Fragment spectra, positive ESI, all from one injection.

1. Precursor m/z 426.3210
strong (>30%): 355.2628 [C24H35O2+]
medium (5-30%): 373.2734 [C24H37O3+] 356.2663 337.2521 [C24H33O+] 245.1534
weak (<5%): 319.2418 261.1851 259.1696 247.1693 241.1947 227.1789 [C17H23+] 227.1435 213.1638 [C16H21+] 209.1326 199.1481 159.1168 [C12H15+] 147.1169 [C11H15+] 145.1010 [C11H13+]
Result: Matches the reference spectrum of cholic acid. Formula C24H40O5, ion [M+NH4]+, structure CC(CCC(=O)O)C1CCC2C3C(O)CC4CC(O)CCC4(C)C3CC(O)C12C. (Lipids and lipid-like molecules / Steroids and steroid derivatives). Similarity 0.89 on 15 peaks. RT 336 s.

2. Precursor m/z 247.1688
strong (>30%): 247.1692 [precursor] 211.1481 [C16H19+] 187.1482 [C14H19+] 119.0855 [C9H11+]
medium (5-30%): 229.1587 [C16H21O+] 187.1124 [C13H15O+] 185.1326 [C14H17+] 169.1012 [C13H13+] 159.1172 [C12H15+] 147.1168 [C11H15+] 145.1013 [C11H13+] 133.1010 [C10H13+] 107.0857 [C8H11+] 105.0699 [C8H9+] 101.0597 [C5H9O2+] 95.0855 [C7H11+] 81.0699 [C6H9+] 55.0546 [C4H7+]
Result: The ion is C16H23O2+. RT 338 s.

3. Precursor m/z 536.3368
strong (>30%): 337.2523 [C24H33O+] 319.2416 [C24H31+] 182.0811 [C9H12NO3+] 165.0547 [C9H9O3+] 136.0757 [C8H10NO+ tyrosine immonium]
medium (5-30%): 518.3260 [C33H44NO4+] 338.2558 295.2419 [C22H31+] 264.1228 [C14H18NO4+] 229.1586 [C16H21O+] 227.1785 [C17H23+] 227.1431 [C16H19O+] 225.1636 [C17H21+] 213.1636 [C16H21+] 211.1480 [C16H19+] 209.1324 [C16H17+] 199.1483 [C15H19+] 159.1170 [C12H15+]
Result: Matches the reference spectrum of Tyr-CA. Formula C33H49NO7, ion [M+H-2H2O]+, structure O=C(O)C(Cc1ccc(O)cc1)NC(=O)CCC(C)C1CCC2C3C(O)CC4CC(O)CCC4(C)C3CC(O)C12C. RT 314 s.

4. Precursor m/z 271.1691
strong (>30%): 253.1585 [C18H21O+] 235.1479 [C18H19+] 143.0856 [C11H11+]
medium (5-30%): 271.1690 [precursor] 236.1517 225.1628 [C17H21+] 211.1475 [C16H19+] 209.1320 [C16H17+] 197.1323 [C15H17+] 193.1012 [C15H13+] 171.1165 [C13H15+] 170.1092 [C13H14+•] 169.1012 [C13H13+] 157.1016 [C12H13+] 145.1010 [C11H13+] 123.0803 [C8H11O+] 101.0596 [C5H9O2+] 95.0856 [C7H11+]
Result: The ion is C18H23O2+. RT 313 s.

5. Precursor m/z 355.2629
strong (>30%): 355.2627 [precursor]
medium (5-30%): 337.2521 [C24H33O+] 319.2418 [C24H31+] 255.2085 254.2021 [C19H26+•] 245.1535 [C16H21O2+] 241.1950 [C18H25+] 227.1788 [C17H23+] 227.1432 [C16H19O+] 213.1636 [C16H21+] 199.1479 [C15H19+] 161.1326 [C12H17+] 159.1168 [C12H15+] 147.1167 [C11H15+] 145.1011 [C11H13+] 133.1012 [C10H13+] 107.0855 [C8H11+] 105.0698 [C8H9+]
Result: The ion is C24H35O2+. Likely class: Steroids and steroid derivatives. RT 335 s.

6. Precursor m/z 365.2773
strong (>30%): 365.2765 [precursor] 307.2715 [C17H36N2NaO+] 262.2140 [C15H29NNaO+] 240.2321 [C15H30NO+] 126.0526 [C4H9NNaO2+]
medium (5-30%): 203.0525
weak (<5%): 291.1936 205.0836 185.0419 121.1025 74.9145
Result: Lauramidopropyl betaine, CCCCCCCCCCCC(=O)NCCC[N+](C)(C)CC(=O)[O-] or a close isomer (C19H38N2O3, [M+Na]+). Likely class: Carboxylic acids and derivatives. RT 321 s.
Candidates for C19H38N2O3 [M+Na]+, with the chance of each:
  0.94 Lauramidopropyl betaine, CCCCCCCCCCCC(=O)NCCC[N+](C)(C)CC(=O)[O-]
  0.06 other

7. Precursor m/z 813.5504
strong (>30%): 371.2572 [C24H35O3+] 353.2473 [C24H33O2+] 335.2367 [C24H31O+]
medium (5-30%): 389.2682 [C24H37O4+] 354.2508 317.2269 [C24H29+] 307.2414 [C23H31+] 271.1694 [C18H23O2+] 253.1587 [C18H21O+] 245.1535 [C16H21O2+] 243.1378 [C16H19O2+]
weak (<5%): 610.3040 336.2388 311.2000 297.1844 285.1860 235.1485 199.1470
Result: The ion is C48H77O10+. Likely class: Steroids and steroid derivatives. RT 314 s.
Candidates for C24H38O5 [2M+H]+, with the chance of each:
  0.30 3-alpha-7-beta-12-keto, CC(CCC(=O)O)C1CCC2C3C(O)CC4CC(O)CCC4(C)C3CC(=O)C12C
  0.70 other

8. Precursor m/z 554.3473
strong (>30%): 337.2522 [C24H33O+] 319.2418 [C24H31+] 182.0811 [C9H12NO3+] 165.0546 [C9H9O3+] 136.0757 [C8H10NO+ tyrosine immonium]
medium (5-30%): 518.3264 [C33H44NO4+] 338.2552 309.2570 [C23H33+] 295.2054 [C21H27O+] 264.1229 [C14H18NO4+] 227.1784 [C17H23+] 227.1430 [C16H19O+] 225.1636 [C17H21+] 223.1478 [C17H19+] 213.1635 [C16H21+] 211.1478 [C16H19+] 209.1323 [C16H17+] 199.1479 [C15H19+]
Result: Neutral formula C33H49NO7 ([M+H-H2O]+); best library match Tyr-CA, SMILES CC(CCC(=O)NC(Cc1ccc(O)cc1)C(=O)O)C1CCC2C3C(O)CC4CC(O)CCC4(C)C3CC(O)C12C. RT 314 s.

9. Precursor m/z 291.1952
strong (>30%): 291.1948 [precursor] 273.1846 [C18H25O2+] 249.1485 217.1588 161.0962 [C11H13O+] 147.0803 [C10H11O+] 145.1012 [C11H13+] 135.0804 [C9H11O+] 131.0855 [C10H11+] 125.0962 [C8H13O+] 119.0855 [C9H11+] 117.0698 [C9H9+] 109.0647 [C7H9O+] 107.0855 [C8H11+] 105.0699 [C8H9+] 97.1012 [C7H13+] 81.0699 [C6H9+]
medium (5-30%): 95.0856 [C7H11+]
Result: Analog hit: FA 18:2;O3 | [M+H-2H2O]+ | delta -2.0157 | -H2. Ion formula C18H27O3+. The formula is firmer than the structure. RT 326 s.

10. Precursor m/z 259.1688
strong (>30%): 259.1691 [precursor] 224.1243 159.1168 [C12H15+]
medium (5-30%): 241.1583 [C17H21O+] 223.1480 [C17H19+] 215.1193 213.1633 [C16H21+] 199.1480 [C15H19+] 197.1322 [C15H17+] 171.1167 [C13H15+] 158.1091 [C12H14+•] 157.1013 [C12H13+] 145.1012 [C11H13+] 133.1009 [C10H13+] 131.0855 [C10H11+] 101.0596 [C5H9O2+] 83.0491 [C5H7O+] 55.0546 [C4H7+]
Result: The ion is C17H23O2+. RT 340 s.

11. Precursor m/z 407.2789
strong (>30%): 353.2472 [C24H33O2+] 335.2366 [C24H31O+] 307.2416 [C23H31+] 243.1378
medium (5-30%): 371.2580 [C24H35O3+] 354.2505 325.2520 [C23H33O+] 285.1847 271.1689 245.1536 [C16H21O2+] 231.1743 [C16H23O+] 227.1428 225.1635 213.1636 [C16H21+] 199.1480 [C15H19+] 197.1322 [C15H17+] 147.1168 [C11H15+] 145.1011 [C11H13+]
Result: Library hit: 3-alpha-7-beta-12-keto; C24H38O5; [M+H]+; CC(CCC(=O)O)C1CCC2C3C(O)CC4CC(O)CCC4(C)C3CC(=O)C12C. Belongs to Lipids and lipid-like molecules > Steroids and steroid derivatives. RT 314 s.

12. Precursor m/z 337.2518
strong (>30%): 337.2523 [precursor] 319.2418 [C24H31+] 227.1429 [C16H19O+] 209.1324 [C16H17+]
medium (5-30%): 320.2455 293.2259 [C22H29+] 237.1638 [C18H21+] 225.1636 [C17H21+] 223.1480 [C17H19+] 211.1479 [C16H19+] 210.1357 85.0648 [C5H9O+]
weak (<5%): 263.1791 241.1586 [C17H21O+] 199.1481 [C15H19+] 183.1169 171.1167 159.1169
Result: Ion formula probably C24H33O+. RT 337 s.

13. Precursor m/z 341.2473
strong (>30%): 341.2471 [precursor]
medium (5-30%): 323.2368 [C23H31O+] 305.2269 [C23H29+] 245.1535 [C16H21O2+] 227.1785 [C17H23+] 227.1429 [C16H19O+] 213.1633 [C16H21+] 201.1633 [C15H21+] 199.1481 [C15H19+] 185.1326 [C14H17+] 161.1325 [C12H17+] 159.1169 [C12H15+] 147.1167 [C11H15+] 145.1012 [C11H13+] 133.1011 [C10H13+] 121.1013 [C9H13+] 119.0855 [C9H11+] 95.0855 [C7H11+]
Result: The ion is C23H33O2+. RT 325 s.

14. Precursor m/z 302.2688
strong (>30%): 302.2687 [precursor]
medium (5-30%): 256.2632 [C16H34NO+] 230.2477 [C14H32NO+] 88.0757 [C4H10NO+] 73.0285 [C3H5O2+]
weak (<5%): 284.2589 [C17H34NO2+] 257.2660 256.8813 256.2900 255.9183 241.2347 240.2317 [C15H30NO+] 237.9075 212.2377 [C14H30N+] 134.0809 [C5H12NO3+] 102.0914 [C5H12NO+] 84.9595 57.0702
Result: Ion C17H36NO3+, likely [M+H]+ of C17H35NO3; structure open. RT 329 s.

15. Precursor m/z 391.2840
strong (>30%): 355.2628 [C24H35O2+]
medium (5-30%): 356.2662 337.2524 [C24H33O+] 319.2417 [C24H31+] 309.2574 [C23H33+] 259.1689 [C17H23O2+] 245.1532 [C16H21O2+] 213.1637 [C16H21+] 199.1476 [C15H19+] 193.1223 [C12H17O2+] 191.1065 [C12H15O2+] 163.1481 [C12H19+] 161.1324 [C12H17+] 159.1168 [C12H15+] 149.1326 [C11H17+] 147.1167 [C11H15+] 145.1012 [C11H13+] 135.1168 [C10H15+]
Result: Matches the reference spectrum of cholic acid. Formula C24H40O5, ion [M+H-H2O]+, structure CC(CCC(=O)O)C1CCC2C3C(O)CC4CC(O)CCC4(C)C3CC(O)C12C. Ambiguous: 6a,12a-Dihydroxylithocholic acid (CC(CCC(=O)O)C1CCC2C3CC(O)C4CC(O)CCC4(C)C3CC(O)C12C) fits too. (Lipids and lipid-like molecules > Steroids and steroid derivatives). RT 336 s.

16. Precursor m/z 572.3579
strong (>30%): 337.2523 [C24H33O+] 319.2417 [C24H31+] 182.0812 [C9H12NO3+] 165.0546 [C9H9O3+] 136.0757 [C8H10NO+ tyrosine immonium]
medium (5-30%): 518.3262 [C33H44NO4+] 338.2560 295.2057 [C21H27O+] 264.1229 [C14H18NO4+] 255.1746 [C18H23O+] 227.1786 [C17H23+] 227.1430 [C16H19O+] 225.1637 [C17H21+] 223.1478 [C17H19+] 213.1636 [C16H21+] 211.1481 [C16H19+] 209.1323 [C16H17+] 199.1481 [C15H19+]
Result: [M+H]+ of Tyr-CA (C33H49NO7); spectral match. CC(CCC(=O)NC(Cc1ccc(O)cc1)C(=O)O)C1CCC2C3C(O)CC4CC(O)CCC4(C)C3CC(O)C12C. RT 313 s.

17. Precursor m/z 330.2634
strong (>30%): 330.2634 [precursor] 284.2581 [C17H34NO2+] 73.0285 [C3H5O2+]
medium (5-30%): 258.2422 [C15H32NO2+] 212.2366 [C14H30N+] 116.0705 [C5H10NO2+]
weak (<5%): 285.2610 283.1205 268.2633 [C17H34NO+] 243.0908 237.9083 168.0292 162.0761 130.0863 85.1011 71.0856 57.0702 [C4H9+]
Result: The ion is C18H36NO4+. Likely class: Carboxylic acids and derivatives. RT 345 s.

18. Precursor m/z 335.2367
strong (>30%): 335.2365 [precursor] 317.2263 [C24H29+] 227.1429 [C16H19O+] 209.1324 [C16H17+]
medium (5-30%): 318.2304 291.2105 [C22H27+] 279.1742 [C20H23O+] 275.1806 263.1791 [C20H23+] 261.1634 [C20H21+] 253.1585 [C18H21O+] 235.1480 [C18H19+] 225.1628 [C17H21+] 223.1478 [C17H19+] 211.1485 [C16H19+] 119.0855 [C9H11+] 95.0855 [C7H11+] 85.0648 [C5H9O+]
Result: Ion formula probably C24H31O+. Possibly formed in the source. RT 312 s.

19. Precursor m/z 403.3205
strong (>30%): 385.3095 [C26H41O2+]
medium (5-30%): 367.2997 [C26H39O+] 349.2896 [C26H37+] 255.2106 [C19H27+] 253.1949 241.1949 [C18H25+] 239.1790 227.1792 [C17H23+] 215.1795 [C16H23+] 213.1638 [C16H21+] 161.1324 [C12H17+] 159.1165 [C12H15+] 147.1169 [C11H15+] 145.1011 [C11H13+] 135.1167 [C10H15+] 129.0909 [C7H13O2+] 109.1011 [C8H13+] 95.0855 [C7H11+]
Result: The ion is C26H43O3+. Likely class: Steroids and steroid derivatives. RT 330 s.

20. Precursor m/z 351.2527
strong (>30%): 259.2057 [C18H27O+] 161.1325 [C12H17+] 147.1169 [C11H15+] 133.1010 [C10H13+] 121.1014 [C9H13+] 119.0855 [C9H11+]
medium (5-30%): 241.1946 [C18H25+] 175.1481 [C13H19+] 159.1170 [C12H15+] 149.1323 [C11H17+] 135.1171 [C10H15+] 109.1014 [C8H13+] 107.0854 [C8H11+] 105.0701 [C8H9+] 95.0855 [C7H11+] 93.0699 [C7H9+] 81.0698 [C6H9+] 67.0543 [C5H7+]
Result: The ion is C21H35O4+. RT 331 s.

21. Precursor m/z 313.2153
strong (>30%): 313.2157 [precursor] 171.1167 [C13H15+] 133.1011 [C10H13+] 119.0855 [C9H11+]
medium (5-30%): 295.2056 [C21H27O+] 277.1951 [C21H25+] 213.1635 [C16H21+] 199.1480 [C15H19+] 197.1324 [C15H17+] 185.1323 [C14H17+] 183.1169 [C14H15+] 173.1324 [C13H17+] 159.1168 [C12H15+] 157.1012 [C12H13+] 147.1169 [C11H15+] 145.1010 [C11H13+] 131.0854 [C10H11+] 95.0855 [C7H11+]
Result: Ion formula probably C21H29O2+. RT 339 s.

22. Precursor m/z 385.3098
strong (>30%): 385.3097 [precursor] 253.1948 [C19H25+]
medium (5-30%): 367.2994 [C26H39O+] 349.2888 [C26H37+] 255.2101 [C19H27+] 241.1951 [C18H25+] 227.1791 [C17H23+] 215.1794 [C16H23+] 213.1636 [C16H21+] 161.1326 [C12H17+] 159.1168 [C12H15+] 147.1168 [C11H15+] 145.1012 [C11H13+] 135.1168 [C10H15+] 129.0909 [C7H13O2+] 121.1011 [C9H13+] 107.0855 [C8H11+] 95.0855 [C7H11+]
Result: The ion is C26H41O2+. Likely class: Steroids and steroid derivatives. May be an in-source fragment of scan 19. RT 330 s.

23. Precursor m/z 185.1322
strong (>30%): 185.1324 [precursor]
medium (5-30%): 170.1090 [C13H14+•] 157.1012 [C12H13+] 143.0855 [C11H11+]
weak (<5%): 169.1011 [C13H13+] 158.1046 156.0937 [C12H12+•] 155.0862 144.9816 143.9806 142.0779 129.0697 [C10H9+] 125.9859 121.9661 120.9648 105.0697 [C8H9+] 84.9598 60.9580
Result: The ion is C14H17+. RT 341 s.
Candidates, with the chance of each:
  0.30 Chamazulene, CCc1ccc(C)c2ccc(C)c-2c1 as [M+H]+
  0.04 CC1=CC2=C(C)C3(CC3)C(C)C(O)C2=C1 as [M+H-H2O]+
  0.66 other

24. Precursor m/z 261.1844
strong (>30%): 261.1848 [precursor] 133.1011 [C10H13+]
medium (5-30%): 243.1743 [C17H23O+] 225.1637 [C17H21+] 201.1637 [C15H21+] 183.1168 [C14H15+] 161.1326 [C12H17+] 160.1225 159.1169 [C12H15+] 147.1167 [C11H15+] 145.1011 [C11H13+] 121.1012 [C9H13+] 119.0856 [C9H11+] 107.0855 [C8H11+] 105.0698 [C8H9+] 101.0597 [C5H9O2+] 95.0855 [C7H11+] 55.0546 [C4H7+]
Result: The ion is C17H25O2+. RT 340 s.

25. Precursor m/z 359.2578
strong (>30%): 341.2473 [C23H33O2+]
medium (5-30%): 359.2579 [precursor] 342.2515 323.2368 [C23H31O+] 305.2265 [C23H29+] 247.1699 [C16H23O2+] 245.1537 [C16H21O2+] 227.1787 [C17H23+] 213.1635 [C16H21+] 209.1331 201.1641 [C15H21+] 199.1480 [C15H19+] 185.1326 [C14H17+] 161.1325 [C12H17+] 147.1169 [C11H15+] 145.1014 [C11H13+] 133.1013 [C10H13+] 121.1011 [C9H13+]
Result: The ion is C23H35O3+. Likely class: Steroids and steroid derivatives. RT 325 s.

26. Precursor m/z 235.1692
strong (>30%): 235.1689 [precursor] 189.1637 [C14H21+] 123.0440 [C7H7O2+]
medium (5-30%): 217.1590 [C15H21O+] 179.1065 [C11H15O2+] 175.1486 [C13H19+] 161.0959 [C11H13O+] 147.1170 [C11H15+] 147.0803 [C10H11O+] 135.1167 [C10H15+] 133.1007 [C10H13+] 130.9890 121.1013 [C9H13+] 112.9783 95.0857 [C7H11+] 93.0696 [C7H9+] 81.0698 [C6H9+] 71.9519
Result: Ion C15H23O2+, likely [M+H]+ of C15H22O2; structure open. RT 322 s.
Candidates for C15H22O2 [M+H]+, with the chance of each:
  0.48 Valerenic acid, CC(=CC1CCC(C)C2CCC(C)=C12)C(=O)O
  0.03 CC1CCC(C(C)C)C2=C1CCC(C(=O)O)=C2
  0.49 other

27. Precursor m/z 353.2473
strong (>30%): 353.2473 [precursor]
medium (5-30%): 335.2368 [C24H31O+] 317.2264 [C24H29+] 299.2005 [C20H27O2+] 271.1691 [C18H23O2+] 259.1694 [C17H23O2+] 252.1871 [C19H24+•] 245.1535 [C16H21O2+] 225.1636 [C17H21+] 211.1479 [C16H19+] 197.1324 [C15H17+] 159.1168 [C12H15+] 157.1012 [C12H13+] 145.1011 [C11H13+] 101.0598 [C5H9O2+] 95.0856 [C7H11+]
weak (<5%): 253.1944 [C19H25+] 235.1482 [C18H19+]
Result: The ion is C24H33O2+. Likely class: Steroids and steroid derivatives. Possibly formed in the source. RT 326 s.

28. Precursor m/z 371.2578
strong (>30%): 371.2578 [precursor] 353.2472 [C24H33O2+] 335.2365 [C24H31O+] 307.2417 [C23H31+] 243.1378 [C16H19O2+]
medium (5-30%): 354.2502 325.2521 [C23H33O+] 317.2266 [C24H29+] 271.1686 [C18H23O2+] 245.1537 [C16H21O2+] 225.1636 [C17H21+] 213.1635 [C16H21+] 209.1167 [C12H17O3+] 199.1482 [C15H19+] 197.1323 [C15H17+] 161.1326 [C12H17+] 147.1168 [C11H15+] 145.1010 [C11H13+]
Result: The ion is C24H35O3+. Likely class: Steroids and steroid derivatives. RT 314 s.

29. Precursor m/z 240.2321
strong (>30%): 240.2321 [precursor]
medium (5-30%): 183.9326 181.1588 [C12H21O+] 176.9382 58.0654 [C3H8N+] 57.0702 [C4H9+]
weak (<5%): 224.9597 222.1854 199.9960 183.1742 [C12H23O+] 160.9162 158.9281 152.1073 125.0960 [C8H13O+] 123.1169 [C9H15+] 95.0855 [C7H11+] 81.0698 [C6H9+] 71.0856 [C5H11+]
Result: The ion is C15H30NO+. RT 324 s.

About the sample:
Organism listed for the study: Mammalia
Instrument: Q Exactive
Extract: 50% methanol
Material: in vitro digested food
Method: LC-MS/MS, Q Exactive, DDA
Study: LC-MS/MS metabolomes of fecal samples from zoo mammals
